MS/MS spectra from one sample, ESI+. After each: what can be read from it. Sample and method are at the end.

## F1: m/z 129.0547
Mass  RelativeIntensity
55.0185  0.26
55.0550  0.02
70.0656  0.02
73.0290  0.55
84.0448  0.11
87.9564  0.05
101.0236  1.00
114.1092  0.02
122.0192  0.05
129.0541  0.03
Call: Composition C6H9O3+; not identified further. May be an in-source fragment. (p = 0.99). Retention 3.8 min.
Assigned peaks: 55.0185: C3H3O+ (C3H6O2 lost); 73.0290: C3H5O2+ (C3H4O lost); 101.0236: C4H5O3+ (C2H4 lost); 129.0541: C6H9O3+ precursor

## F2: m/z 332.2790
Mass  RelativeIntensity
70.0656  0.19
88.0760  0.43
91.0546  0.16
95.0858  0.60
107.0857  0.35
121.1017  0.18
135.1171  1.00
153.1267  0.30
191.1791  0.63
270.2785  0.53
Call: Composition C18H38NO4+; not identified further. (p = 0.96). Retention 5.7 min.
Assigned peaks: 91.0546: C7H7+; 95.0858: C7H11+; 107.0857: C8H11+; 121.1017: C9H13+; 135.1171: C10H15+; 153.1267: C10H17O+; 270.2785: C17H36NO+ (CH2O3 lost)

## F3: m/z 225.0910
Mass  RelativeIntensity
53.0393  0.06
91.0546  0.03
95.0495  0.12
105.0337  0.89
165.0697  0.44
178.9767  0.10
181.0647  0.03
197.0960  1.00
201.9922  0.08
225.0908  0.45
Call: Composition C15H13O2+; not identified further. (p = 1.00). Retention 5.7 min.
Assigned peaks: 53.0393: C4H5+; 95.0495: C6H7O+; 105.0337: C7H5O+; 165.0697: C13H9+ (C2H4O2 lost); 197.0960: C14H13O+ (CO lost); 225.0908: C15H13O2+ precursor

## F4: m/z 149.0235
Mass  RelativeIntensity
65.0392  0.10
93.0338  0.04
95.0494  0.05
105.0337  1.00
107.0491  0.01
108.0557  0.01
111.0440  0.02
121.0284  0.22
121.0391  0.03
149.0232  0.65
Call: Composition C8H5O3+; not identified further. (p = 1.00). Retention 6.1 min.
Assigned peaks: 65.0392: C5H5+ (C3O3 lost); 93.0338: C6H5O+ (C2O2 lost); 105.0337: C7H5O+ (CO2 lost); 121.0284: C7H5O2+ (CO lost); 149.0232: C8H5O3+ precursor

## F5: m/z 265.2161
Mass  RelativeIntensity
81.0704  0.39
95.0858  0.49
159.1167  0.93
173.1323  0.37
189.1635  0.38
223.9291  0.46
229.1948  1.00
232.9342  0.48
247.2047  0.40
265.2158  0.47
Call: Composition C17H29O2+; not identified further. (p = 1.00). Retention 6.3 min.
Assigned peaks: 81.0704: C6H9+; 95.0858: C7H11+; 189.1635: C14H21+ (C3H8O2 lost); 229.1948: C17H25+ (2 H2O lost); 247.2047: C17H27O+ (H2O lost); 265.2158: C17H29O2+ precursor

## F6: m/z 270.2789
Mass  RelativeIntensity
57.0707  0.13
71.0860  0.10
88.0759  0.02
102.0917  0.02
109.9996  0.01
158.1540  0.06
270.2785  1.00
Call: Likely formula C17H35NO ([M+H]+, ion C17H36NO+). (p = 0.95). Retention 8.0 min.
Assigned peaks: 57.0707: C4H9+; 71.0860: C5H11+; 88.0759: C4H10NO+; 102.0917: C5H12NO+; 158.1540: C9H20NO+; 270.2785: C17H36NO+ precursor
Ranked candidates for C17H35NO [M+H]+: N,N-bis(2-ethylhexyl)formamide, CCCCC(CC)CN(C=O)CC(CC)CCCC (0.28); N,N-dioctylformamide, CCCCCCCCN(C=O)CCCCCCCC (0.06); N-octylnonanamide, CCCCCCCCNC(=O)CCCCCCCC (0.04); none of these (0.62)

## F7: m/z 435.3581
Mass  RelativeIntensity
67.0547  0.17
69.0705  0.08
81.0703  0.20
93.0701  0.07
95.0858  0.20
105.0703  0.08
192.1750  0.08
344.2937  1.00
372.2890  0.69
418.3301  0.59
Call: Composition C26H47N2O3+; not identified further. Likely class: Carboxylic acids and derivatives. (p = 0.94). Retention 8.0 min.
Assigned peaks: 67.0547: C5H7+; 69.0705: C5H9+; 81.0703: C6H9+; 93.0701: C7H9+; 95.0858: C7H11+; 105.0703: C8H9+; 192.1750: C13H22N+; 344.2937: C23H38NO+ (C3H9NO2 lost); 372.2890: C24H38NO2+ (C2H9NO lost); 418.3301: C26H44NO3+ (NH3 lost)

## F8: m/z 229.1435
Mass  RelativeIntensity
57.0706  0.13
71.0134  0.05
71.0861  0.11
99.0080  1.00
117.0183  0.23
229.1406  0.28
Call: Likely formula C12H20O4 ([M+H]+, ion C12H21O4+). Likely class: Fatty Acyls. (p = 0.99). Retention 8.7 min.
Assigned peaks: 57.0706: C4H9+; 71.0134: C3H3O2+; 71.0861: C5H11+; 99.0080: C4H3O3+; 117.0183: C4H5O4+
Ranked candidates for C12H20O4 [M+H]+: bis(2-methylpropyl) (E)-but-2-enedioate, CC(C)COC(=O)C=CC(=O)OCC(C)C (0.30); Dibutyl maleate, CCCCOC(=O)C=CC(=O)OCCCC (0.29); bis(2-methylpropyl) 2-methylidenepropanedioate, C=C(C(=O)OCC(C)C)C(=O)OCC(C)C (0.05); none of these (0.36)

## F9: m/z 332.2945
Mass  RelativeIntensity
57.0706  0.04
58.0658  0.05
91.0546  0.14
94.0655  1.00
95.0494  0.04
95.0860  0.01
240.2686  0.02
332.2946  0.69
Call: Likely formula C22H37NO ([M+H]+, ion C22H38NO+). Likely class: Benzene and substituted derivatives. (p = 0.99). Retention 8.9 min.
Assigned peaks: 58.0658: C3H8N+; 91.0546: C7H7+; 94.0655: C6H8N+; 332.2946: C22H38NO+ precursor
Ranked candidates for C22H37NO [M+H]+: N-phenylhexadecanamide, CCCCCCCCCCCCCCCC(=O)Nc1ccccc1 (0.48); none of these (0.52)

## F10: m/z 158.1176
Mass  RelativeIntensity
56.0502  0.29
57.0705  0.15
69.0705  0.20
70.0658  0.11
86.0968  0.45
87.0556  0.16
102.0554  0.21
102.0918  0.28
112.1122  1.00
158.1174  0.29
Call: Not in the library, but it fragments like 2-methyl-2-(piperidin-1-yl)propanoic acid (CC(C)(C(=O)O)N1CCCCC1) offset by -14.0157 = -CH2. Ion C8H16NO2+, neutral C8H15NO2. The formula is firmer than the structure. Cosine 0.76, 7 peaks. Retention 9.1 min.
Assigned peaks: 56.0502: C3H6N+; 69.0705: C5H9+ (C3H7NO2 lost); 70.0658: C4H8N+ (C4H8O2 lost); 86.0968: C5H12N+ (C3H4O2 lost); 112.1122: C7H14N+ (CH2O2 lost); 158.1174: C8H16NO2+ precursor

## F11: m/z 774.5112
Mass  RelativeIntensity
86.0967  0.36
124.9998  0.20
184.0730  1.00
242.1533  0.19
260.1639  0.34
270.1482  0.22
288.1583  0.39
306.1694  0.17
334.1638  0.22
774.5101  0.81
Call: [M+H]+ of PC 36:8, C44H72NO8P (rule-based lipid annotation). Retention 9.5 min.
Assigned peaks: 86.0967: C5H12N+; 124.9998: C2H6O4P+; 184.0730: C5H15NO4P+; 260.1639: C16H22NO2+; 306.1694: C17H24NO4+; 774.5101: C44H73NO8P+ precursor

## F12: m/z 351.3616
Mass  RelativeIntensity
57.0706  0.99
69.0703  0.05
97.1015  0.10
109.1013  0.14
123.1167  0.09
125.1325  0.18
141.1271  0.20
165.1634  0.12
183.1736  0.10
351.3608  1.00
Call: The ion is best explained as C24H47O+. Retention 10.0 min.
Assigned peaks: 57.0706: C4H9+; 69.0703: C5H9+; 97.1015: C7H13+; 109.1013: C8H13+; 123.1167: C9H15+; 125.1325: C9H17+; 141.1271: C9H17O+; 165.1634: C12H21+; 351.3608: C24H47O+ precursor

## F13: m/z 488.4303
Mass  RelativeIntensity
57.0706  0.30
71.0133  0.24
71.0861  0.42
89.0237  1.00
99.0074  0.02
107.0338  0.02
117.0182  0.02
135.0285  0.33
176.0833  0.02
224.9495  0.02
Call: Likely formula C28H54O5 ([M+NH4]+, ion C28H58NO5+). (p = 0.97). Retention 10.3 min.
Assigned peaks: 57.0706: C4H9+; 71.0133: C3H3O2+; 71.0861: C5H11+; 89.0237: C3H5O3+; 135.0285: C4H7O5+

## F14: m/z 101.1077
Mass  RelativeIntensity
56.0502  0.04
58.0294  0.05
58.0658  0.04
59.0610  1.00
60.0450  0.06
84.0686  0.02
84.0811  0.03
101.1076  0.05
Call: Likely formula C5H12N2 ([M+H]+, ion C5H13N2+). (p = 0.94). Retention 11.4 min.
Assigned peaks: 56.0502: C3H6N+ (C2H7N lost); 59.0610: C2H7N2+ (C3H6 lost); 101.1076: C5H13N2+ precursor

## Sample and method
Mass spectrometer: Q Exactive Plus
Preparation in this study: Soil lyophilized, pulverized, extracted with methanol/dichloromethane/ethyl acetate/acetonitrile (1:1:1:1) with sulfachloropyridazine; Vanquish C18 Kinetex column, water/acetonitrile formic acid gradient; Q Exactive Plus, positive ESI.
Sample: method: C18 reverse phase, positive mode, Q Exactive Plus; extract: methanol/dichloromethane/ethyl acetate/acetonitrile 1:1:1:1; setting: city: Norman; state: OK; material: backyard soil
Project: Universtiy of Oklahoma USA soils 2019
Tags: soil, citizen science
